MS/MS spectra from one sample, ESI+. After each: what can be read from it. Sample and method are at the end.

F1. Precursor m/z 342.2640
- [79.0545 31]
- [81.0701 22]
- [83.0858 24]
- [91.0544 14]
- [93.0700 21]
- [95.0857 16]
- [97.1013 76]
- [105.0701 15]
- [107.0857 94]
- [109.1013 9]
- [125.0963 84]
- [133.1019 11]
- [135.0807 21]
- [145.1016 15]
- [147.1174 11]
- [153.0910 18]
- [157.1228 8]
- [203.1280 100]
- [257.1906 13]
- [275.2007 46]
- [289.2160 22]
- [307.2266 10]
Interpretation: Ion formula C19H36NO4+; adduct and structure open. It comes off at 11.7 min.
Annotated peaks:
  m/z 79.0545 C6H7+
  m/z 81.0701 C6H9+
  m/z 83.0858 C6H11+
  m/z 91.0544 C7H7+
  m/z 93.0700 C7H9+
  m/z 95.0857 C7H11+
  m/z 97.1013 C7H13+
  m/z 105.0701 C8H9+
  m/z 107.0857 C8H11+
  m/z 109.1013 C8H13+
  m/z 125.0963 C8H13O+
  m/z 133.1019 C10H13+
  m/z 135.0807 C9H11O+
  m/z 145.1016 C11H13+
  m/z 147.1174 C11H15+
  m/z 153.0910 C9H13O2+
  m/z 157.1228 C9H17O2+
  m/z 203.1280 C10H19O4+
  m/z 257.1906 C18H25O+ (CH11NO3 lost)
  m/z 275.2007 C18H27O2+ (CH9NO2 lost)
  m/z 289.2160 C19H29O2+ (2 H2O + NH3 lost)
  m/z 307.2266 C19H31O3+ (H2O + NH3 lost)

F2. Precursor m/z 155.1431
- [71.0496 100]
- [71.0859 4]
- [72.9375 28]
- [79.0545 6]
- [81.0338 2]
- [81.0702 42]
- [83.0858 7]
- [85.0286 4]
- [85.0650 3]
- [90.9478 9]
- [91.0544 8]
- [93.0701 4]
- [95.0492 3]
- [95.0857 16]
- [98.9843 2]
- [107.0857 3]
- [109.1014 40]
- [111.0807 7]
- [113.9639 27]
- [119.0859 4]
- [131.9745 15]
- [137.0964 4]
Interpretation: Ion C10H19O+, likely [M+H]+ of C10H18O; structure open. It comes off at 11.7 min.
Chance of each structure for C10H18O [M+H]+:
  dec-3-en-2-one, CCCCCCC=CC(C)=O (36%)
  dec-2-enal, CCCCCCCC=CC=O (8%)
  Linalool, C=CC(C)(O)CCC=C(C)C (8%)
  none of these (48%)
Annotated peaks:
  m/z 71.0496 C4H7O+ (C6H12 lost)
  m/z 79.0545 C6H7+ (C4H12O lost)
  m/z 81.0702 C6H9+ (C4H10O lost)
  m/z 83.0858 C6H11+ (C4H8O lost)
  m/z 93.0701 C7H9+ (C3H10O lost)
  m/z 95.0857 C7H11+ (C3H8O lost)
  m/z 109.1014 C8H13+ (C2H6O lost)
  m/z 111.0807 C7H11O+ (C3H8 lost)

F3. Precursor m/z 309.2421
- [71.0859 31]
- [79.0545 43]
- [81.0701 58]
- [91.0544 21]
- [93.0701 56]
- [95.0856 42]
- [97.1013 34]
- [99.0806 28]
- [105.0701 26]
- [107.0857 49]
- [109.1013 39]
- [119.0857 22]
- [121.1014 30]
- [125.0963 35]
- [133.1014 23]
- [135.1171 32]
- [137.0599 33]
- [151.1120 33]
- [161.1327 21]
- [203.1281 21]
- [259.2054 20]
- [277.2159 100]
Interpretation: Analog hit: FA 18:3;O | [M+H]+ | delta +14.0157 | +CH2. Likely C19H32O3, observed as [M+H]+. The formula is firmer than the structure. It comes off at 11.7 min.
Annotated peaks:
  m/z 71.0859 C5H11+
  m/z 79.0545 C6H7+
  m/z 81.0701 C6H9+
  m/z 91.0544 C7H7+
  m/z 93.0701 C7H9+
  m/z 95.0856 C7H11+
  m/z 97.1013 C7H13+
  m/z 99.0806 C6H11O+
  m/z 105.0701 C8H9+
  m/z 107.0857 C8H11+
  m/z 109.1013 C8H13+
  m/z 119.0857 C9H11+
  m/z 121.1014 C9H13+
  m/z 125.0963 C8H13O+
  m/z 133.1014 C10H13+
  m/z 135.1171 C10H15+
  m/z 151.1120 C10H15O+
  m/z 161.1327 C12H17+
  m/z 277.2159 C18H29O2+ (CH4O lost)

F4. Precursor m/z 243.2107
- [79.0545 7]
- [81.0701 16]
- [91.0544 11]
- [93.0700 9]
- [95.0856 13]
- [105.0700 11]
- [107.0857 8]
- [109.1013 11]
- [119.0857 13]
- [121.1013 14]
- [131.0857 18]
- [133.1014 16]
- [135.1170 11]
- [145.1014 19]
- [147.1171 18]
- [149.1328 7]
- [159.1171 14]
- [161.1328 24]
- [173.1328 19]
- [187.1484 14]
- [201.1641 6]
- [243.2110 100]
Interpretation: Ion formula C18H27+; adduct and structure open. It comes off at 11.8 min.
Annotated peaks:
  m/z 79.0545 C6H7+
  m/z 81.0701 C6H9+
  m/z 91.0544 C7H7+
  m/z 93.0700 C7H9+
  m/z 95.0856 C7H11+
  m/z 105.0700 C8H9+
  m/z 107.0857 C8H11+
  m/z 109.1013 C8H13+
  m/z 119.0857 C9H11+
  m/z 121.1013 C9H13+
  m/z 131.0857 C10H11+
  m/z 133.1014 C10H13+
  m/z 135.1170 C10H15+
  m/z 145.1014 C11H13+ (C7H14 lost)
  m/z 147.1171 C11H15+ (C7H12 lost)
  m/z 149.1328 C11H17+ (C7H10 lost)
  m/z 159.1171 C12H15+ (C6H12 lost)
  m/z 161.1328 C12H17+ (C6H10 lost)
  m/z 173.1328 C13H17+ (C5H10 lost)
  m/z 187.1484 C14H19+ (C4H8 lost)
  m/z 201.1641 C15H21+ (C3H6 lost)
  m/z 243.2110 C18H27+ precursor

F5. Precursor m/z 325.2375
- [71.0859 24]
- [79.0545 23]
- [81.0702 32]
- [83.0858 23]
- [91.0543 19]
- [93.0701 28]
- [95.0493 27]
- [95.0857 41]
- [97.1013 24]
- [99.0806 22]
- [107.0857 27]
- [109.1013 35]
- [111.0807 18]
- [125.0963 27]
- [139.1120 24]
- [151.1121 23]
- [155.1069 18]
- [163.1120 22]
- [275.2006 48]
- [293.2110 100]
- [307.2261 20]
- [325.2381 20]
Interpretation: Ion C19H33O4+, likely [M+H]+ of C19H32O4; structure open. Likely class: Fatty Acyls. It comes off at 11.8 min.
Annotated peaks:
  m/z 71.0859 C5H11+
  m/z 79.0545 C6H7+
  m/z 81.0702 C6H9+
  m/z 83.0858 C6H11+
  m/z 91.0543 C7H7+
  m/z 93.0701 C7H9+
  m/z 95.0493 C6H7O+
  m/z 95.0857 C7H11+
  m/z 97.1013 C7H13+
  m/z 99.0806 C6H11O+
  m/z 107.0857 C8H11+
  m/z 109.1013 C8H13+
  m/z 111.0807 C7H11O+
  m/z 125.0963 C8H13O+
  m/z 139.1120 C9H15O+
  m/z 151.1121 C10H15O+
  m/z 155.1069 C9H15O2+
  m/z 163.1120 C11H15O+
  m/z 275.2006 C18H27O2+ (CH6O2 lost)
  m/z 293.2110 C18H29O3+ (CH4O lost)
  m/z 307.2261 C19H31O3+ (H2O lost)
  m/z 325.2381 C19H33O4+ precursor

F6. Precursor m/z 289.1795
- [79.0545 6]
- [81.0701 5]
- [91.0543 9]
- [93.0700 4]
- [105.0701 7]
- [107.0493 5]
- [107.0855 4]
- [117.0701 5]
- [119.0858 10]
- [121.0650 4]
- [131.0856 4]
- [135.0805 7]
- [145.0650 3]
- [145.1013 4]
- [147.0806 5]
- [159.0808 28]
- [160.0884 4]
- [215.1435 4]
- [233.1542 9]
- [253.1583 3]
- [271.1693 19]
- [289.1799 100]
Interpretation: Ion formula C18H25O3+; adduct and structure open. It comes off at 11.8 min.
Annotated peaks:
  m/z 79.0545 C6H7+
  m/z 81.0701 C6H9+
  m/z 91.0543 C7H7+
  m/z 93.0700 C7H9+
  m/z 105.0701 C8H9+
  m/z 107.0493 C7H7O+
  m/z 107.0855 C8H11+
  m/z 117.0701 C9H9+
  m/z 119.0858 C9H11+
  m/z 121.0650 C8H9O+
  m/z 131.0856 C10H11+
  m/z 135.0805 C9H11O+
  m/z 145.0650 C10H9O+
  m/z 145.1013 C11H13+
  m/z 147.0806 C10H11O+
  m/z 159.0808 C11H11O+
  m/z 160.0884 C11H12O+•
  m/z 215.1435 C15H19O+ (C3H6O2 lost)
  m/z 233.1542 C15H21O2+ (C3H4O lost)
  m/z 253.1583 C18H21O+ (2 H2O lost)
  m/z 271.1693 C18H23O2+ (H2O lost)
  m/z 289.1799 C18H25O3+ precursor

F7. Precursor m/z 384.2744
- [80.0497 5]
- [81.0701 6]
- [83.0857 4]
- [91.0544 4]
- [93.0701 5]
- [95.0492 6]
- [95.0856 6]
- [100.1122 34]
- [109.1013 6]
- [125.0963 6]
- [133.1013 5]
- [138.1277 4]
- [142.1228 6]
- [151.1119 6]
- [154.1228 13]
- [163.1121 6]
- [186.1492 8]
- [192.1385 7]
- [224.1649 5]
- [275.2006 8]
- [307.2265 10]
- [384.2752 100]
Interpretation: Best ion formula, uncertain: C21H38NO5+. It comes off at 11.8 min.
Annotated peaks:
  m/z 80.0497 C5H6N+
  m/z 81.0701 C6H9+
  m/z 83.0857 C6H11+
  m/z 91.0544 C7H7+
  m/z 93.0701 C7H9+
  m/z 95.0492 C6H7O+
  m/z 95.0856 C7H11+
  m/z 100.1122 C6H14N+
  m/z 109.1013 C8H13+
  m/z 125.0963 C8H13O+
  m/z 133.1013 C10H13+
  m/z 138.1277 C9H16N+
  m/z 142.1228 C8H16NO+
  m/z 151.1119 C10H15O+
  m/z 154.1228 C9H16NO+
  m/z 163.1121 C11H15O+
  m/z 186.1492 C10H20NO2+
  m/z 192.1385 C12H18NO+
  m/z 224.1649 C13H22NO2+
  m/z 275.2006 C18H27O2+
  m/z 307.2265 C19H31O3+ (C2H7NO2 lost)
  m/z 384.2752 C21H38NO5+ precursor

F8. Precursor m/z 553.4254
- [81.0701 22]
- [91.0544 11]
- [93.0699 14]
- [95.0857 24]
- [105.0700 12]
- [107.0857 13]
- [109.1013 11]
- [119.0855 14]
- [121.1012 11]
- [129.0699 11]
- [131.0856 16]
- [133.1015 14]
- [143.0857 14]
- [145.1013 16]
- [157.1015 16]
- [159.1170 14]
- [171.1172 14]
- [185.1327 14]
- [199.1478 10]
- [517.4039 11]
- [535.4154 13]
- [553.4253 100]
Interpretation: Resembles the [M+H]+ spectrum of Panaxatriol (CC1(C)CCCC(C)(C2CCC3(C)C2C(O)CC2C4(C)CCC(O)C(C)(C)C4C(O)CC23C)O1, m/z 477.3938); the precursor differs by +C6H4. That gives C36H56O4 ([M+H]+). The link is tentative. It comes off at 11.8 min.
Annotated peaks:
  m/z 81.0701 C6H9+
  m/z 91.0544 C7H7+
  m/z 93.0699 C7H9+
  m/z 95.0857 C7H11+
  m/z 105.0700 C8H9+
  m/z 107.0857 C8H11+
  m/z 109.1013 C8H13+
  m/z 119.0855 C9H11+
  m/z 121.1012 C9H13+
  m/z 131.0856 C10H11+
  m/z 133.1015 C10H13+
  m/z 143.0857 C11H11+
  m/z 145.1013 C11H13+
  m/z 157.1015 C12H13+
  m/z 159.1170 C12H15+
  m/z 171.1172 C13H15+
  m/z 185.1327 C14H17+
  m/z 199.1478 C15H19+
  m/z 553.4253 C36H57O4+ precursor

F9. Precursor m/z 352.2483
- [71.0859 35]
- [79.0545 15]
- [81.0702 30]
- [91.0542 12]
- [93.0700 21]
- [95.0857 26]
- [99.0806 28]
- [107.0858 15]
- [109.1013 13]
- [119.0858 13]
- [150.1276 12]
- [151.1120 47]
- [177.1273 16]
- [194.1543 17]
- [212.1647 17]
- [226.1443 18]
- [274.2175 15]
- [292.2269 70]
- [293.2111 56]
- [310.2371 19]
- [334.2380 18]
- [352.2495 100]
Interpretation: Ion formula C20H34NO4+; adduct and structure open. It comes off at 11.8 min.
Annotated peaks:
  m/z 71.0859 C5H11+
  m/z 79.0545 C6H7+
  m/z 81.0702 C6H9+
  m/z 91.0542 C7H7+
  m/z 93.0700 C7H9+
  m/z 95.0857 C7H11+
  m/z 99.0806 C6H11O+
  m/z 107.0858 C8H11+
  m/z 109.1013 C8H13+
  m/z 119.0858 C9H11+
  m/z 150.1276 C10H16N+
  m/z 151.1120 C10H15O+
  m/z 177.1273 C12H17O+
  m/z 194.1543 C12H20NO+
  m/z 212.1647 C12H22NO2+
  m/z 226.1443 C12H20NO3+
  m/z 274.2175 C18H28NO+ (C2H6O3 lost)
  m/z 292.2269 C18H30NO2+ (C2H4O2 lost)
  m/z 293.2111 C18H29O3+ (C2H5NO lost)
  m/z 310.2371 C18H32NO3+ (C2H2O lost)
  m/z 334.2380 C20H32NO3+ (H2O lost)
  m/z 352.2495 C20H34NO4+ precursor

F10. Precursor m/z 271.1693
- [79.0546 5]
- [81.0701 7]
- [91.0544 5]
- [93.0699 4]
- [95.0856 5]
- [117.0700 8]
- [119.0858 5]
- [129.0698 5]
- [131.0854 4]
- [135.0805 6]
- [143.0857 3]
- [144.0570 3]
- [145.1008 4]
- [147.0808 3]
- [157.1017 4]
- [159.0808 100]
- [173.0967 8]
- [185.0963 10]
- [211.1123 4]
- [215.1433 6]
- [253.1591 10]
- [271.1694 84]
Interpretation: Ion formula C18H23O2+; adduct and structure open. Possibly an in-source product of F6. It comes off at 11.8 min.
Annotated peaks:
  m/z 79.0546 C6H7+
  m/z 81.0701 C6H9+
  m/z 91.0544 C7H7+
  m/z 95.0856 C7H11+
  m/z 117.0700 C9H9+
  m/z 119.0858 C9H11+
  m/z 129.0698 C10H9+
  m/z 131.0854 C10H11+
  m/z 135.0805 C9H11O+
  m/z 145.1008 C11H13+
  m/z 159.0808 C11H11O+
  m/z 173.0967 C12H13O+ (C6H10O lost)
  m/z 185.0963 C13H13O+ (C5H10O lost)
  m/z 215.1433 C15H19O+ (C3H4O lost)
  m/z 253.1591 C18H21O+ (H2O lost)
  m/z 271.1694 C18H23O2+ precursor

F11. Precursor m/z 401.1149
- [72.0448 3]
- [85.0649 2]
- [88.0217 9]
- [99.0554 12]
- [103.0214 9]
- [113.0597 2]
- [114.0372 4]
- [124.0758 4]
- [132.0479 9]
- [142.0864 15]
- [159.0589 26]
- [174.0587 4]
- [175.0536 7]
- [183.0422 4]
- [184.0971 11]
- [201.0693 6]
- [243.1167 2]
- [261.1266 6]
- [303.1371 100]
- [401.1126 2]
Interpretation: Ion C13H26N2O8PS+, likely [M+H]+ of C13H25N2O8PS; structure open. Likely class: Carboxylic acids and derivatives. It comes off at 11.9 min.
Chance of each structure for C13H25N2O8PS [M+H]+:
  S-acetylphosphopantotheine, CC(=O)SCCNC(=O)CCNC(=O)C(O)C(C)(C)COP(=O)(O)O (54%)
  none of these (46%)
Annotated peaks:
  m/z 88.0217 C3H6NS+
  m/z 99.0554 C4H7N2O+
  m/z 103.0214 C4H7OS+
  m/z 114.0372 C5H8NS+
  m/z 124.0758 C7H10NO+
  m/z 132.0479 C5H10NOS+
  m/z 142.0864 C7H12NO2+
  m/z 159.0589 C6H11N2OS+
  m/z 175.0536 C6H11N2O2S+
  m/z 184.0971 C9H14NO3+
  m/z 201.0693 C8H13N2O2S+
  m/z 261.1266 C11H21N2O3S+
  m/z 303.1371 C13H23N2O4S+ (H3PO4 lost)
  m/z 401.1126 C13H26N2O8PS+ precursor

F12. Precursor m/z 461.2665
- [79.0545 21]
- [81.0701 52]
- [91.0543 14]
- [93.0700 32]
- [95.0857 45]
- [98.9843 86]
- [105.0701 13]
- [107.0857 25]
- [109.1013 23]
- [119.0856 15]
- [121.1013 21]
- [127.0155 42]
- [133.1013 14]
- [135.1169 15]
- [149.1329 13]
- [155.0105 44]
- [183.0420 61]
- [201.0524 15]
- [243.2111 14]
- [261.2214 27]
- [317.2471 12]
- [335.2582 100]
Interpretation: Ion C23H42O7P+, likely [M+H]+ of C23H41O7P; structure open. Likely class: Glycerophospholipids. It comes off at 11.9 min.
Chance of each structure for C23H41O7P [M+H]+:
  CCC=CCC=CCC=CCCCCCCCC(=O)OCC(O)COP(=O)(O)OCC (43%)
  CCC=CCC=CCC=CCCCCCCCC(=O)OC(CO)COP(=O)(O)OCC (in silico) (4%)
  none of these (53%)
Annotated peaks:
  m/z 79.0545 C6H7+
  m/z 81.0701 C6H9+
  m/z 91.0543 C7H7+
  m/z 93.0700 C7H9+
  m/z 95.0857 C7H11+
  m/z 98.9843 H4O4P+
  m/z 105.0701 C8H9+
  m/z 107.0857 C8H11+
  m/z 109.1013 C8H13+
  m/z 119.0856 C9H11+
  m/z 121.1013 C9H13+
  m/z 127.0155 C2H8O4P+
  m/z 133.1013 C10H13+
  m/z 135.1169 C10H15+
  m/z 149.1329 C11H17+
  m/z 155.0105 C3H8O5P+
  m/z 183.0420 C5H12O5P+
  m/z 201.0524 C5H14O6P+
  m/z 243.2111 C18H27+
  m/z 261.2214 C18H29O+
  m/z 317.2471 C21H33O2+
  m/z 335.2582 C21H35O3+

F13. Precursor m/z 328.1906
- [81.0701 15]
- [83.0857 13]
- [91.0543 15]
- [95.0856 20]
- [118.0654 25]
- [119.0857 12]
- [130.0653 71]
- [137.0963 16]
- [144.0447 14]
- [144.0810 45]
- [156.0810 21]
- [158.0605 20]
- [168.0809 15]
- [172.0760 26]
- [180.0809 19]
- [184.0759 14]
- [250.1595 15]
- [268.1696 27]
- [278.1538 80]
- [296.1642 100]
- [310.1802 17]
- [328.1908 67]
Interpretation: Ion formula C20H26NO3+; adduct and structure open. It comes off at 11.9 min.
Annotated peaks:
  m/z 81.0701 C6H9+
  m/z 83.0857 C6H11+
  m/z 91.0543 C7H7+
  m/z 95.0856 C7H11+
  m/z 118.0654 C8H8N+
  m/z 119.0857 C9H11+
  m/z 130.0653 C9H8N+
  m/z 137.0963 C9H13O+
  m/z 144.0447 C9H6NO+
  m/z 144.0810 C10H10N+
  m/z 156.0810 C11H10N+
  m/z 158.0605 C10H8NO+
  m/z 168.0809 C12H10N+
  m/z 172.0760 C11H10NO+
  m/z 180.0809 C13H10N+
  m/z 184.0759 C12H10NO+
  m/z 250.1595 C18H20N+ (C2H6O3 lost)
  m/z 268.1696 C18H22NO+ (C2H4O2 lost)
  m/z 278.1538 C19H20NO+ (CH6O2 lost)
  m/z 296.1642 C19H22NO2+ (CH4O lost)
  m/z 310.1802 C20H24NO2+ (H2O lost)
  m/z 328.1908 C20H26NO3+ precursor

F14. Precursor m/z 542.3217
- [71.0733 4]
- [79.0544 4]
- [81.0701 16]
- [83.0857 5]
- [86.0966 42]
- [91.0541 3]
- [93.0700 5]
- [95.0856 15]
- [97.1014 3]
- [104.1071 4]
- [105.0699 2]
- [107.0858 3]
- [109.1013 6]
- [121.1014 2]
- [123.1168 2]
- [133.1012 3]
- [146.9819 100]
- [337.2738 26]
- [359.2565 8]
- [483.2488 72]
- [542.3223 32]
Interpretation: Ion C26H50NNaO7P+, likely [M+Na]+ of C26H50NO7P; structure open. Likely class: Glycerophospholipids. It comes off at 12.0 min.
Annotated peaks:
  m/z 81.0701 C6H9+
  m/z 83.0857 C6H11+
  m/z 86.0966 C5H12N+
  m/z 93.0700 C7H9+
  m/z 95.0856 C7H11+
  m/z 109.1013 C8H13+
  m/z 146.9819 C2H5NaO4P+
  m/z 337.2738 C21H37O3+
  m/z 359.2565 C21H36NaO3+
  m/z 483.2488 C23H41NaO7P+ (C3H9N lost)
  m/z 542.3223 C26H50NNaO7P+ precursor

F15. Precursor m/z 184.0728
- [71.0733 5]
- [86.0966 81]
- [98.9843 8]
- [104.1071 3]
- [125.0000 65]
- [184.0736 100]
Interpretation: Ion formula C5H15NO4P+; adduct and structure open. It comes off at 12.0 min.
Annotated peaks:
  m/z 86.0966 C5H12N+ (H3PO4 lost)
  m/z 98.9843 H4O4P+ (C5H11N lost)
  m/z 125.0000 C2H6O4P+ (C3H9N lost)
  m/z 184.0736 C5H15NO4P+ precursor

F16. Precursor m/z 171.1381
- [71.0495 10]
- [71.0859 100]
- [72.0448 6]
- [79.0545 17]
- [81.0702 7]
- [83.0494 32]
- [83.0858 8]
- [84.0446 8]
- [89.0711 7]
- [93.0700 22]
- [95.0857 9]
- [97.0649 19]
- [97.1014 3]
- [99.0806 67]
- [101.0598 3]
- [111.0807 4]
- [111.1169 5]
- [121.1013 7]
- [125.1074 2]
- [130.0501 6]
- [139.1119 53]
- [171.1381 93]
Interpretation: Ion C10H19O2+, likely [M+H]+ of C10H18O2; structure open. It comes off at 12.0 min.
Annotated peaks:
  m/z 71.0495 C4H7O+
  m/z 71.0859 C5H11+
  m/z 79.0545 C6H7+ (C4H12O2 lost)
  m/z 81.0702 C6H9+ (C4H10O2 lost)
  m/z 83.0494 C5H7O+ (C5H12O lost)
  m/z 83.0858 C6H11+ (C4H8O2 lost)
  m/z 93.0700 C7H9+ (C3H10O2 lost)
  m/z 95.0857 C7H11+ (C3H8O2 lost)
  m/z 97.0649 C6H9O+ (C4H10O lost)
  m/z 99.0806 C6H11O+ (C4H8O lost)
  m/z 111.1169 C8H15+ (C2H4O2 lost)
  m/z 121.1013 C9H13+ (CH6O2 lost)
  m/z 139.1119 C9H15O+ (CH4O lost)
  m/z 171.1381 C10H19O2+ precursor

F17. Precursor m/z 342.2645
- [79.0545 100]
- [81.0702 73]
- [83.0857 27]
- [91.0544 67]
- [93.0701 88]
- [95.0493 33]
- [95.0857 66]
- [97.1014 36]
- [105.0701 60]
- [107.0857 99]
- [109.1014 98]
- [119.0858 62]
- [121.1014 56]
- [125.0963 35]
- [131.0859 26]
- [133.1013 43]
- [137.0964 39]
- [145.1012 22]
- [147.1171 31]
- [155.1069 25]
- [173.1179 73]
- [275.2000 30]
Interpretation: Ion formula C19H36NO4+; adduct and structure open. It comes off at 12.1 min.
Annotated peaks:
  m/z 79.0545 C6H7+
  m/z 81.0702 C6H9+
  m/z 83.0857 C6H11+
  m/z 91.0544 C7H7+
  m/z 93.0701 C7H9+
  m/z 95.0493 C6H7O+
  m/z 95.0857 C7H11+
  m/z 97.1014 C7H13+
  m/z 105.0701 C8H9+
  m/z 107.0857 C8H11+
  m/z 109.1014 C8H13+
  m/z 119.0858 C9H11+
  m/z 121.1014 C9H13+
  m/z 125.0963 C8H13O+
  m/z 131.0859 C10H11+
  m/z 133.1013 C10H13+
  m/z 137.0964 C9H13O+
  m/z 145.1012 C11H13+
  m/z 147.1171 C11H15+
  m/z 155.1069 C9H15O2+
  m/z 173.1179 C9H17O3+
  m/z 275.2000 C18H27O2+ (CH9NO2 lost)

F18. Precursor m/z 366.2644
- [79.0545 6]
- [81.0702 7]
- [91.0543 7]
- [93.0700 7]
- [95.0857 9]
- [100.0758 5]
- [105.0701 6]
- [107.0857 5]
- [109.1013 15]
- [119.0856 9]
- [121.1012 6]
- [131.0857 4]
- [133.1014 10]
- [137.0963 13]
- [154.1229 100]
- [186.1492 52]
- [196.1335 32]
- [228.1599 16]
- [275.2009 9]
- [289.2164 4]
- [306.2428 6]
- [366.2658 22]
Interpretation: Ion formula C21H36NO4+; adduct and structure open. It comes off at 12.1 min.
Annotated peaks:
  m/z 79.0545 C6H7+
  m/z 81.0702 C6H9+
  m/z 91.0543 C7H7+
  m/z 93.0700 C7H9+
  m/z 95.0857 C7H11+
  m/z 100.0758 C5H10NO+
  m/z 105.0701 C8H9+
  m/z 107.0857 C8H11+
  m/z 109.1013 C8H13+
  m/z 119.0856 C9H11+
  m/z 121.1012 C9H13+
  m/z 133.1014 C10H13+
  m/z 137.0963 C9H13O+
  m/z 154.1229 C9H16NO+
  m/z 186.1492 C10H20NO2+
  m/z 196.1335 C11H18NO2+
  m/z 228.1599 C12H22NO3+
  m/z 275.2009 C18H27O2+ (C3H9NO2 lost)
  m/z 306.2428 C19H32NO2+ (C2H4O2 lost)
  m/z 366.2658 C21H36NO4+ precursor

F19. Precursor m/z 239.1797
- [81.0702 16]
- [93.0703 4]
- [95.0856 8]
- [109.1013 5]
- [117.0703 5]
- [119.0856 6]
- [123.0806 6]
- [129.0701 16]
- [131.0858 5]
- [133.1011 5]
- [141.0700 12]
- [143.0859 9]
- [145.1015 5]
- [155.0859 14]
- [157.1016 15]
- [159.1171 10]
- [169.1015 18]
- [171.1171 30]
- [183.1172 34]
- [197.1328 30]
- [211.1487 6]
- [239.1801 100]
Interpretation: Ion formula C18H23+; adduct and structure open. It comes off at 12.1 min.
Annotated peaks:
  m/z 81.0702 C6H9+
  m/z 93.0703 C7H9+
  m/z 95.0856 C7H11+
  m/z 109.1013 C8H13+
  m/z 117.0703 C9H9+
  m/z 119.0856 C9H11+
  m/z 129.0701 C10H9+
  m/z 131.0858 C10H11+
  m/z 133.1011 C10H13+
  m/z 141.0700 C11H9+ (C7H14 lost)
  m/z 143.0859 C11H11+ (C7H12 lost)
  m/z 145.1015 C11H13+ (C7H10 lost)
  m/z 155.0859 C12H11+ (C6H12 lost)
  m/z 157.1016 C12H13+ (C6H10 lost)
  m/z 159.1171 C12H15+ (C6H8 lost)
  m/z 169.1015 C13H13+ (C5H10 lost)
  m/z 171.1171 C13H15+ (C5H8 lost)
  m/z 183.1172 C14H15+ (C4H8 lost)
  m/z 197.1328 C15H17+ (C3H6 lost)
  m/z 211.1487 C16H19+ (C2H4 lost)
  m/z 239.1801 C18H23+ precursor

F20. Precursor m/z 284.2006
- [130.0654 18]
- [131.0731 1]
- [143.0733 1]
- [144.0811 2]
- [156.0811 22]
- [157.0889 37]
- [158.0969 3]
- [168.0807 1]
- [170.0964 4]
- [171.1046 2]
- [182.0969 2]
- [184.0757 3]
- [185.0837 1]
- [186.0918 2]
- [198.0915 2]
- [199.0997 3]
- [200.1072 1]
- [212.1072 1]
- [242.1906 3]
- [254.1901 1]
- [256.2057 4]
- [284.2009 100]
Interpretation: Ion C19H26NO+, likely [M+H]+ of C19H25NO; structure open. It comes off at 12.1 min.
Annotated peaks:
  m/z 130.0654 C9H8N+
  m/z 144.0811 C10H10N+
  m/z 156.0811 C11H10N+
  m/z 157.0889 C11H11N+•
  m/z 158.0969 C11H12N+
  m/z 170.0964 C12H12N+
  m/z 182.0969 C13H12N+
  m/z 184.0757 C12H10NO+
  m/z 186.0918 C12H12NO+ (C7H14 lost)
  m/z 198.0915 C13H12NO+ (C6H14 lost)
  m/z 242.1906 C17H24N+ (C2H2O lost)
  m/z 256.2057 C18H26N+ (CO lost)
  m/z 284.2009 C19H26NO+ precursor

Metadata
Sample origin: Solanum lycopersicum
Mass spectrometer: Q Exactive
Extract: methanol-water (1:1)
Method: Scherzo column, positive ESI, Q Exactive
Material: Mesocarp
Study: Tomato Endophyte Positive Mode
MassIVE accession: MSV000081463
